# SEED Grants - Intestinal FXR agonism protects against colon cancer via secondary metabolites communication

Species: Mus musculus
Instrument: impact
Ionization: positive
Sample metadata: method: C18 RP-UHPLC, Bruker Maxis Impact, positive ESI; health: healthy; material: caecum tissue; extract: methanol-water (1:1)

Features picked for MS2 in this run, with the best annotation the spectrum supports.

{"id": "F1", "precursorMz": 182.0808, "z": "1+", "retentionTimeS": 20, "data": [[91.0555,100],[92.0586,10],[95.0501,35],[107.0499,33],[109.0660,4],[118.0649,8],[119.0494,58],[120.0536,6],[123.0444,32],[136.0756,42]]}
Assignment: Assigned ions: 136.0756 C8H10NO+, 123.0444 C7H7O2+, 119.0494 C8H7O+, 107.0499 C7H7O+. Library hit: Tyrosine; C9H11NO3; [M+H]+; NC(Cc1ccc(O)cc1)C(=O)O. Class: Carboxylic acids and derivatives.

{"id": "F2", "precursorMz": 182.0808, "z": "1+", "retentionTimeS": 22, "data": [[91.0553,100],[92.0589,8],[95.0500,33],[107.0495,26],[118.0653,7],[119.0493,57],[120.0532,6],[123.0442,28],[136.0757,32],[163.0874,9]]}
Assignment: C9H11NO3, seen as [M+H]+. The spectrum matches Tyrosine, NC(Cc1ccc(O)cc1)C(=O)O (MSI level 2). A positional isomer or stereoisomer could give the same spectrum. Belongs to Organic acids and derivatives > Carboxylic acids and derivatives.

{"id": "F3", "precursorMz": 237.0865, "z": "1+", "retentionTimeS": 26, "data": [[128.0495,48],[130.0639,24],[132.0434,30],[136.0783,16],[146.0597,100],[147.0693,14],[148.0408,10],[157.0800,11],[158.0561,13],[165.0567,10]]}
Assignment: Ion formula C11H13N2O4+; adduct and structure open.
Candidates for C11H12N2O4 [M+H]+, with the chance of each: Formylkynurenine, NC(CC(=O)c1ccccc1NC=O)C(=O)O 0.30 | 3-(3-hydroxy-2-oxo-2,3-dihydro-1H-indol-3-yl)-alanine, NC(CC1(O)C(=O)Nc2ccccc21)C(=O)O 0.08 | 2-(N,N-dihydroxyamino)-3-(1H-indol-3-yl)propanoic acid, O=C(O)C(Cc1c[nH]c2ccccc12)N(O)O 0.05 | not listed 0.57

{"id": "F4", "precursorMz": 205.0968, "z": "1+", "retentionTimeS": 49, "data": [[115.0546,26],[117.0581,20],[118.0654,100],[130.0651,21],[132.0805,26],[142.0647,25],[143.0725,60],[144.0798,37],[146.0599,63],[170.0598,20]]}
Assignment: [M+H]+ of Tryptophan (C11H12N2O2); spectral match. NC(Cc1c[nH]c2ccccc12)C(=O)O A positional isomer or stereoisomer could give the same spectrum. (Organoheterocyclic compounds / Indoles and derivatives)

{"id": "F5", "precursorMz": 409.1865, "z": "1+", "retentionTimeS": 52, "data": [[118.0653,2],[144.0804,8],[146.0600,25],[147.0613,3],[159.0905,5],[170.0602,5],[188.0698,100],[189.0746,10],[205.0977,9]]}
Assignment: Main product ions: 205.0977 C11H13N2O2+, 188.0698 C11H10NO2+, 146.0600 C9H8NO+, 144.0804 C10H10N+. Ion formula C22H25N4O4+; adduct and structure open. Likely class: Indoles and derivatives.
Candidates for C11H12N2O2 [2M+H]+, with the chance of each: Tryptophan, NC(Cc1c[nH]c2ccccc12)C(=O)O 0.30 | not listed 0.70
